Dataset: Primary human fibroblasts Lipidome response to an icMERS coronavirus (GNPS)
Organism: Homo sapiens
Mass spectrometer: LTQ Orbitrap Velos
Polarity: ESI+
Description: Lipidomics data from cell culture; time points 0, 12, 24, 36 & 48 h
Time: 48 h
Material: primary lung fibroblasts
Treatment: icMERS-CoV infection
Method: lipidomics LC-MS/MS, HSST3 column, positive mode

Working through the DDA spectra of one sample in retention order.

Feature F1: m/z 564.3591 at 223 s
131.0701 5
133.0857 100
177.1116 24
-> Best structure, with high confidence: dodecaethylene glycol, OCCOCCOCCOCCOCCOCCOCCOCCOCCOCCOCCOCCO (C24H50O13, [M+NH4]+). Likely class: Organooxygen compounds.
Structure candidates for C24H50O13 [M+NH4]+, most likely first: dodecaethylene glycol, OCCOCCOCCOCCOCCOCCOCCOCCOCCOCCOCCOCCO, p=92%; other, p=8%
Peak assignments: 131.0701 = C6H11O3+; 133.0857 = C6H13O3+; 177.1116 = C8H17O4+

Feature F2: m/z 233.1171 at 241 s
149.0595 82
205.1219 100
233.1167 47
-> The ion is C14H17O3+.
Peak assignments: 149.0595 = C9H9O2+ loss of C5H8O; 205.1219 = C13H17O2+ loss of CO; 233.1167 = precursor

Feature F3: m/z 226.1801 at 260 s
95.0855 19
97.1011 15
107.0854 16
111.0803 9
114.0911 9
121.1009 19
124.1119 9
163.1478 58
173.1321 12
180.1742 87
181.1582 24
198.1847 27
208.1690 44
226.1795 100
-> The ion is C13H24NO2+.
Peak assignments: 95.0855 = C7H11+; 97.1011 = C7H13+; 107.0854 = C8H11+; 111.0803 = C7H11O+; 114.0911 = C6H12NO+; 121.1009 = C9H13+; 124.1119 = C8H14N+; 163.1478 = C12H19+ loss of CH5NO2; 173.1321 = C13H17+ loss of 2 H2O + NH3; 180.1742 = C12H22N+ loss of CH2O2; 181.1582 = C12H21O+ loss of CH3NO; 198.1847 = C12H24NO+ loss of CO; 208.1690 = C13H22NO+ loss of H2O; 226.1795 = precursor

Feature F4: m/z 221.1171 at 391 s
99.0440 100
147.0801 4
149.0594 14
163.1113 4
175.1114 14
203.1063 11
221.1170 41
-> The ion is C13H17O3+.
Peak assignments: 99.0440 = C5H7O2+; 147.0801 = C10H11O+ loss of C3H6O2; 149.0594 = C9H9O2+ loss of C4H8O; 163.1113 = C11H15O+ loss of C2H2O2; 175.1114 = C12H15O+ loss of CH2O2; 203.1063 = C13H15O2+ loss of H2O; 221.1170 = precursor

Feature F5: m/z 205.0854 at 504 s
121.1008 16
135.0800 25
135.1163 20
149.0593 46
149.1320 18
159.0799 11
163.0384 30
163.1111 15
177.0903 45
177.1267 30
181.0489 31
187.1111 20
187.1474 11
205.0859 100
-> The ion is C12H13O3+.
Peak assignments: 121.1008 = C9H13+ loss of C3O3; 135.0800 = C9H11O+ loss of C3H2O2; 149.0593 = C9H9O2+ loss of C3H4O; 159.0799 = C11H11O+ loss of CH2O2; 163.0384 = C9H7O3+ loss of C3H6; 177.0903 = C11H13O2+ loss of CO; 205.0859 = precursor

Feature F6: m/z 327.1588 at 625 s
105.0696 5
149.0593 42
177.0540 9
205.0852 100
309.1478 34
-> C20H23O4+; most likely C20H22O4 as [M+H]+. No structure assigned. Likely class: Organooxygen compounds.
Structure candidates for C20H22O4 [M+H]+, most likely first: CCOc1ccc(C(=O)CCC(=O)c2ccc(OCC)cc2)cc1 (in silico), p=21%; other, p=79%
Peak assignments: 105.0696 = C8H9+; 149.0593 = C9H9O2+; 177.0540 = C10H9O3+; 205.0852 = C12H13O3+; 309.1478 = C20H21O3+ loss of H2O

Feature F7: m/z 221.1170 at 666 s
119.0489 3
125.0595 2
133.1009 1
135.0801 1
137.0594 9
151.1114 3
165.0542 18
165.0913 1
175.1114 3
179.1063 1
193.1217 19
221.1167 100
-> The ion is C13H17O3+.
Peak assignments: 119.0489 = C8H7O+; 125.0595 = C7H9O2+ loss of C6H8O; 133.1009 = C10H13+ loss of C3H4O3; 135.0801 = C9H11O+ loss of C4H6O2; 137.0594 = C8H9O2+ loss of C5H8O; 151.1114 = C10H15O+ loss of C3H2O2; 165.0542 = C9H9O3+ loss of C4H8; 165.0913 = C10H13O2+ loss of C3H4O; 175.1114 = C12H15O+ loss of CH2O2; 179.1063 = C11H15O2+ loss of C2H2O; 193.1217 = C12H17O2+ loss of CO; 221.1167 = precursor

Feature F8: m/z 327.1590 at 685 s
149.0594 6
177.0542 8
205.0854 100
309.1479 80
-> C20H23O4+; most likely C20H22O4 as [M+H]+. No structure assigned. Likely class: Organooxygen compounds.
Structure candidates for C20H22O4 [M+H]+, most likely first: CCOc1ccc(C(=O)CCC(=O)c2ccc(OCC)cc2)cc1 (in silico), p=21%; other, p=79%
Peak assignments: 149.0594 = C9H9O2+; 177.0542 = C10H9O3+; 205.0854 = C12H13O3+; 309.1479 = C20H21O3+ loss of H2O

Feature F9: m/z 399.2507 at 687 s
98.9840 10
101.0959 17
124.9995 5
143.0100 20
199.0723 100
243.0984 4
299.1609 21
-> Tentative: Tri(butoxyethyl)phosphate (C18H39O7P, [M+H]+), CCCCOCCOP(=O)(OCCOCCCC)OCCOCCCC, or a close isomer.
Peak assignments: 98.9840 = H4O4P+; 101.0959 = C6H13O+; 124.9995 = C2H6O4P+; 143.0100 = C2H8O5P+; 199.0723 = C6H16O5P+; 243.0984 = C8H20O6P+; 299.1609 = C12H28O6P+

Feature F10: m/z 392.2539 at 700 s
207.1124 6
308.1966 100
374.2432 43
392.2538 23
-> C21H34N3O4+; most likely C21H33N3O4 as [M+H]+. No structure assigned. Likely class: Benzene and substituted derivatives.
Structure candidates for C21H33N3O4 [M+H]+, most likely first: CC(C)(C)C(=O)Nc1cc(NC(=O)C(C)(C)C)c(O)c(NC(=O)C(C)(C)C)c1 (in silico), p=4%; CC(C)CC(=O)Nc1cc(NC(=O)CC(C)C)c(O)c(NC(=O)CC(C)C)c1 (in silico), p=4%; CCCCC(=O)Nc1cc(NC(=O)CCCC)c(O)c(NC(=O)CCCC)c1 (in silico), p=3%; other, p=89%
Peak assignments: 207.1124 = C11H15N2O2+; 308.1966 = C16H26N3O3+ loss of C5H8O; 374.2432 = C21H32N3O3+ loss of H2O; 392.2538 = precursor

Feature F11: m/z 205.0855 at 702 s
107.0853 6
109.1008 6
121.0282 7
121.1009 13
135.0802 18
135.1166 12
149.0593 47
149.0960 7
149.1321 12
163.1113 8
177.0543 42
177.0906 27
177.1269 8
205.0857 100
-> Tentative composition C12H13O3+.
Peak assignments: 107.0853 = C8H11+ loss of C4H2O3; 121.0282 = C7H5O2+ loss of C5H8O; 121.1009 = C9H13+ loss of C3O3; 135.0802 = C9H11O+ loss of C3H2O2; 149.0593 = C9H9O2+ loss of C3H4O; 149.0960 = C10H13O+ loss of C2O2; 177.0543 = C10H9O3+ loss of C2H4; 177.0906 = C11H13O2+ loss of CO; 205.0857 = precursor

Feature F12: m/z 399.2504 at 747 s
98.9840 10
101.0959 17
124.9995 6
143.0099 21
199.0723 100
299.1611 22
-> Neutral formula C18H39O7P ([M+H]+); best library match Tri(butoxyethyl)phosphate, SMILES CCCCOCCOP(=O)(OCCOCCCC)OCCOCCCC. Stereochemistry is not determined.
Peak assignments: 98.9840 = H4O4P+; 101.0959 = C6H13O+; 124.9995 = C2H6O4P+; 143.0099 = C2H8O5P+; 199.0723 = C6H16O5P+; 299.1611 = C12H28O6P+

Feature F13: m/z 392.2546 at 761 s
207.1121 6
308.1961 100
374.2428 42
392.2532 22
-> C21H34N3O4+; most likely C21H33N3O4 as [M+H]+. No structure assigned. Likely class: Benzene and substituted derivatives.
Structure candidates for C21H33N3O4 [M+H]+, most likely first: CC(C)(C)C(=O)Nc1cc(NC(=O)C(C)(C)C)c(O)c(NC(=O)C(C)(C)C)c1 (in silico), p=4%; CC(C)CC(=O)Nc1cc(NC(=O)CC(C)C)c(O)c(NC(=O)CC(C)C)c1 (in silico), p=4%; CCCCC(=O)Nc1cc(NC(=O)CCCC)c(O)c(NC(=O)CCCC)c1 (in silico), p=3%; other, p=89%
Peak assignments: 207.1121 = C11H15N2O2+; 308.1961 = C16H26N3O3+ loss of C5H8O; 374.2428 = C21H32N3O3+ loss of H2O; 392.2532 = precursor

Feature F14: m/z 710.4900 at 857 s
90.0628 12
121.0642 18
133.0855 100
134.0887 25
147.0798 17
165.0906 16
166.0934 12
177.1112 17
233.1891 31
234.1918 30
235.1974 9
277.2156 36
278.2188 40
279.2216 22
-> No confident match or formula.

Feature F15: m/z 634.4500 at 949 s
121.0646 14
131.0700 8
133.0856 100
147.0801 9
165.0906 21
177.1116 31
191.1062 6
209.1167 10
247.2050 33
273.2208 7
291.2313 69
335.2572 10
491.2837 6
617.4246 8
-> [M+NH4]+ of C33H60O10: Nonoxynol-9, CCCCCCCCCc1ccc(OCCOCCOCCOCCOCCOCCOCCOCCOCCO)cc1, or an isomer much like it.
Structure candidates for C33H60O10 [M+NH4]+, most likely first: Nonoxynol-9, CCCCCCCCCc1ccc(OCCOCCOCCOCCOCCOCCOCCOCCOCCO)cc1, p=26%; CCC(C)CCC(CC)c1ccc(OCCOCCOCCOCCOCCOCCOCCOCCOCCO)cc1, p=7%; CCC(C)CC(C)(CC)c1ccc(OCCOCCOCCOCCOCCOCCOCCOCCOCCO)cc1, p=6%; CCCCCCC(C)(C)c1ccc(OCCOCCOCCOCCOCCOCCOCCOCCOCCO)cc1, p=5%; other, p=56%
Peak assignments: 121.0646 = C8H9O+; 131.0700 = C6H11O3+; 133.0856 = C6H13O3+; 147.0801 = C10H11O+; 165.0906 = C10H13O2+; 177.1116 = C8H17O4+; 191.1062 = C12H15O2+; 209.1167 = C12H17O3+; 247.2050 = C17H27O+; 273.2208 = C19H29O+; 291.2313 = C19H31O2+; 335.2572 = C21H35O3+; 491.2837 = C24H43O10+; 617.4246 = C33H61O10+ loss of NH3

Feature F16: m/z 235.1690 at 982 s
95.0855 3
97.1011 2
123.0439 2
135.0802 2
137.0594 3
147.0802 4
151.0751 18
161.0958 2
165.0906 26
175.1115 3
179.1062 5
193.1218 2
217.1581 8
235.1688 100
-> C15H23O2+; most likely C15H22O2 as [M+H]+. No structure assigned. Likely class: Organooxygen compounds.
Peak assignments: 95.0855 = C7H11+; 97.1011 = C7H13+; 123.0439 = C7H7O2+; 135.0802 = C9H11O+; 137.0594 = C8H9O2+ loss of C7H14; 147.0802 = C10H11O+ loss of C5H12O; 151.0751 = C9H11O2+ loss of C6H12; 161.0958 = C11H13O+ loss of C4H10O; 165.0906 = C10H13O2+ loss of C5H10; 175.1115 = C12H15O+ loss of C3H8O; 179.1062 = C11H15O2+ loss of C4H8; 193.1218 = C12H17O2+ loss of C3H6; 217.1581 = C15H21O+ loss of H2O; 235.1688 = precursor

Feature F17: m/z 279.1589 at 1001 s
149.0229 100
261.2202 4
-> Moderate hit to Dibutyl phthalate, CCCCOC(=O)c1ccccc1C(=O)OCCCC; C16H22O4 as [M+H]+. The formula is firmer than the structure. Class: Benzenoids > Benzene and substituted derivatives.
Peak assignments: 149.0229 = C8H5O3+

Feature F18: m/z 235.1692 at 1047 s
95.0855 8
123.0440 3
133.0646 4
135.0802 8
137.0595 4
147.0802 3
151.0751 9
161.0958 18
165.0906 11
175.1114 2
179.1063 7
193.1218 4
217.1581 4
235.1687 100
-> C15H23O2+; most likely C15H22O2 as [M+H]+. No structure assigned.
Peak assignments: 95.0855 = C7H11+; 123.0440 = C7H7O2+; 133.0646 = C9H9O+; 135.0802 = C9H11O+; 137.0595 = C8H9O2+ loss of C7H14; 147.0802 = C10H11O+ loss of C5H12O; 151.0751 = C9H11O2+ loss of C6H12; 161.0958 = C11H13O+ loss of C4H10O; 165.0906 = C10H13O2+ loss of C5H10; 175.1114 = C12H15O+ loss of C3H8O; 179.1063 = C11H15O2+ loss of C4H8; 193.1218 = C12H17O2+ loss of C3H6; 217.1581 = C15H21O+ loss of H2O; 235.1687 = precursor

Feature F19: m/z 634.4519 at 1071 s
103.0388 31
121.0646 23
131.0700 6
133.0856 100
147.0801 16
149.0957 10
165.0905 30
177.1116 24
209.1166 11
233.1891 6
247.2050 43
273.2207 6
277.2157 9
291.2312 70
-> [M+NH4]+ of C33H60O10: Nonoxynol-9, CCCCCCCCCc1ccc(OCCOCCOCCOCCOCCOCCOCCOCCOCCO)cc1, or an isomer much like it.
Structure candidates for C33H60O10 [M+NH4]+, most likely first: Nonoxynol-9, CCCCCCCCCc1ccc(OCCOCCOCCOCCOCCOCCOCCOCCOCCO)cc1, p=24%; CCC(C)CCC(CC)c1ccc(OCCOCCOCCOCCOCCOCCOCCOCCOCCO)cc1, p=5%; CCCCCCC(C)(C)c1ccc(OCCOCCOCCOCCOCCOCCOCCOCCOCCO)cc1, p=3%; other, p=68%
Peak assignments: 103.0388 = C4H7O3+; 121.0646 = C8H9O+; 131.0700 = C6H11O3+; 133.0856 = C6H13O3+; 147.0801 = C10H11O+; 149.0957 = C10H13O+; 165.0905 = C10H13O2+; 177.1116 = C8H17O4+; 209.1166 = C12H17O3+; 233.1891 = C16H25O+; 247.2050 = C17H27O+; 273.2207 = C19H29O+; 277.2157 = C18H29O2+; 291.2312 = C19H31O2+

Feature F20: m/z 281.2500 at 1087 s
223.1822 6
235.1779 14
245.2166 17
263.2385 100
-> Unassigned.

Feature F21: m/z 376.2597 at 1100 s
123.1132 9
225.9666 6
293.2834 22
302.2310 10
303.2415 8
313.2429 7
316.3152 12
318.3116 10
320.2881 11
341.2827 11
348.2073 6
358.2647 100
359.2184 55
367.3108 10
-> No annotation.

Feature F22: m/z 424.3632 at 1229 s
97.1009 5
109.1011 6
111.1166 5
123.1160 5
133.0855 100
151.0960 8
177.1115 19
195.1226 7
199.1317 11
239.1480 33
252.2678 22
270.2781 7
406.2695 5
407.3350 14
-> [M+NH4]+ of C22H46O6: Laureth-5, CCCCCCCCCCCCOCCOCCOCCOCCOCCO, or an isomer much like it. Likely class: Organooxygen compounds.
Structure candidates for C22H46O6 [M+NH4]+, most likely first: Laureth-5, CCCCCCCCCCCCOCCOCCOCCOCCOCCO, p=38%; other, p=62%
Peak assignments: 97.1009 = C7H13+; 109.1011 = C8H13+; 111.1166 = C8H15+; 123.1160 = C9H15+; 151.0960 = C6H15O4+; 195.1226 = C8H19O5+; 199.1317 = C11H19O3+; 239.1480 = C10H23O6+; 407.3350 = C22H47O6+ loss of NH3

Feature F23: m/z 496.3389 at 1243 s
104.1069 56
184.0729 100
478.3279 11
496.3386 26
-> LPC 16:0, C24H50NO7P, [M+H]+; lysophosphatidylcholine by its class-specific fragments. The spectrum gives chain length, not branching or attachment site.
Peak assignments: 104.1069 = C5H14NO+; 184.0729 = C5H15NO4P+; 478.3279 = C24H49NO6P+ loss of H2O; 496.3386 = precursor

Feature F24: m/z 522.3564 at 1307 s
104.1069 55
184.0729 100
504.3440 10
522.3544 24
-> Level 3: LPC 18:1 | C26H52NO7P | [M+H]+.
Peak assignments: 104.1069 = C5H14NO+; 184.0729 = C5H15NO4P+; 504.3440 = C26H51NO6P+ loss of H2O; 522.3544 = precursor

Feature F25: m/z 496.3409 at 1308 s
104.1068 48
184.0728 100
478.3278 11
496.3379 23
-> Fragments are those of a lysophosphatidylcholine. Mass fits LPC 16:0, C24H50NO7P, as [M+H]+. Branching and the place of the chain on the backbone are not determined.
Peak assignments: 104.1068 = C5H14NO+; 184.0728 = C5H15NO4P+; 478.3278 = C24H49NO6P+ loss of H2O; 496.3379 = precursor

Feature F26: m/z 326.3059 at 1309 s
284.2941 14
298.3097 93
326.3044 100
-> The ion is C20H40NO2+.
Peak assignments: 284.2941 = C18H38NO+ loss of C2H2O; 298.3097 = C19H40NO+ loss of CO; 326.3044 = precursor

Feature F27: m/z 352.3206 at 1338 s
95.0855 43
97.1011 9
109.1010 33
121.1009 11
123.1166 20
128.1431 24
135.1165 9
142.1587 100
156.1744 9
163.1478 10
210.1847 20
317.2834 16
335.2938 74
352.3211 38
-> The ion is C22H42NO2+.
Peak assignments: 95.0855 = C7H11+; 97.1011 = C7H13+; 109.1010 = C8H13+; 121.1009 = C9H13+; 123.1166 = C9H15+; 128.1431 = C8H18N+; 135.1165 = C10H15+; 142.1587 = C9H20N+; 156.1744 = C10H22N+; 163.1478 = C12H19+; 210.1847 = C13H24NO+; 317.2834 = C22H37O+ loss of H2O + NH3; 335.2938 = C22H39O2+ loss of NH3; 352.3211 = precursor

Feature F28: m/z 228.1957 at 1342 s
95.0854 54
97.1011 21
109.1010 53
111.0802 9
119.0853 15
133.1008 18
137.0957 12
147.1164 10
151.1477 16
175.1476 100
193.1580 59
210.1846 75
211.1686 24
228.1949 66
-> The ion is C13H26NO2+. Likely class: Fatty Acyls.
Peak assignments: 95.0854 = C7H11+; 97.1011 = C7H13+; 109.1010 = C8H13+; 111.0802 = C7H11O+; 119.0853 = C9H11+; 133.1008 = C10H13+ loss of C3H13NO2; 147.1164 = C11H15+ loss of C2H11NO2; 151.1477 = C11H19+ loss of C2H7NO2; 175.1476 = C13H19+ loss of 2 H2O + NH3; 193.1580 = C13H21O+ loss of H2O + NH3; 210.1846 = C13H24NO+ loss of H2O; 211.1686 = C13H23O2+ loss of NH3; 228.1949 = precursor

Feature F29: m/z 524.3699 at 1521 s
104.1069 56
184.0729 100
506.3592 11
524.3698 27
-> Level 3: LPC 18:0 | C26H54NO7P | [M+H]+.
Peak assignments: 104.1069 = C5H14NO+; 184.0729 = C5H15NO4P+; 506.3592 = C26H53NO6P+ loss of H2O; 524.3698 = precursor

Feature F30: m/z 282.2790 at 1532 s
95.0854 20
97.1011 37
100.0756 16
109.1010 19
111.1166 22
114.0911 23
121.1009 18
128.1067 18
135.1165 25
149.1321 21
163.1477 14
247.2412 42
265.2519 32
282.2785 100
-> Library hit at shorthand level: FA 18:1 amide | C18H35NO | [M+H]+.
Peak assignments: 95.0854 = C7H11+; 97.1011 = C7H13+; 100.0756 = C5H10NO+; 109.1010 = C8H13+; 111.1166 = C8H15+; 114.0911 = C6H12NO+; 121.1009 = C9H13+; 128.1067 = C7H14NO+; 135.1165 = C10H15+; 149.1321 = C11H17+; 247.2412 = C18H31+ loss of H2O + NH3; 265.2519 = C18H33O+ loss of NH3; 282.2785 = precursor

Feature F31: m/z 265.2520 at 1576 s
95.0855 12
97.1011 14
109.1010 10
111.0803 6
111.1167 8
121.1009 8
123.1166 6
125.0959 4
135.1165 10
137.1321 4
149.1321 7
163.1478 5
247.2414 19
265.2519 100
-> The ion is C18H33O+.
Peak assignments: 95.0855 = C7H11+; 97.1011 = C7H13+; 109.1010 = C8H13+; 111.0803 = C7H11O+; 111.1167 = C8H15+; 121.1009 = C9H13+; 123.1166 = C9H15+; 125.0959 = C8H13O+; 135.1165 = C10H15+; 137.1321 = C10H17+; 149.1321 = C11H17+; 163.1478 = C12H19+; 247.2414 = C18H31+ loss of H2O; 265.2519 = precursor

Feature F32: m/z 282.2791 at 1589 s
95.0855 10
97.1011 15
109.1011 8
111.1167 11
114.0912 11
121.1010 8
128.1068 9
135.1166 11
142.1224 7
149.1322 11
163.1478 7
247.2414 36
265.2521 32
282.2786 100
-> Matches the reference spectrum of FA 18:1 amide: C18H35NO, ion [M+H]+. The chain is known only by its carbons and double bonds.
Peak assignments: 95.0855 = C7H11+; 97.1011 = C7H13+; 109.1011 = C8H13+; 111.1167 = C8H15+; 114.0912 = C6H12NO+; 121.1010 = C9H13+; 128.1068 = C7H14NO+; 135.1166 = C10H15+; 142.1224 = C8H16NO+; 149.1322 = C11H17+; 247.2414 = C18H31+ loss of H2O + NH3; 265.2521 = C18H33O+ loss of NH3; 282.2786 = precursor

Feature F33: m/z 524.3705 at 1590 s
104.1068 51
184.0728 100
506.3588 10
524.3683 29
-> [M+H]+ of LPC 18:0, C26H54NO7P (rule-based lipid annotation). Branching and the place of the chain on the backbone are not determined.
Peak assignments: 104.1068 = C5H14NO+; 184.0728 = C5H15NO4P+; 506.3588 = C26H53NO6P+ loss of H2O; 524.3683 = precursor
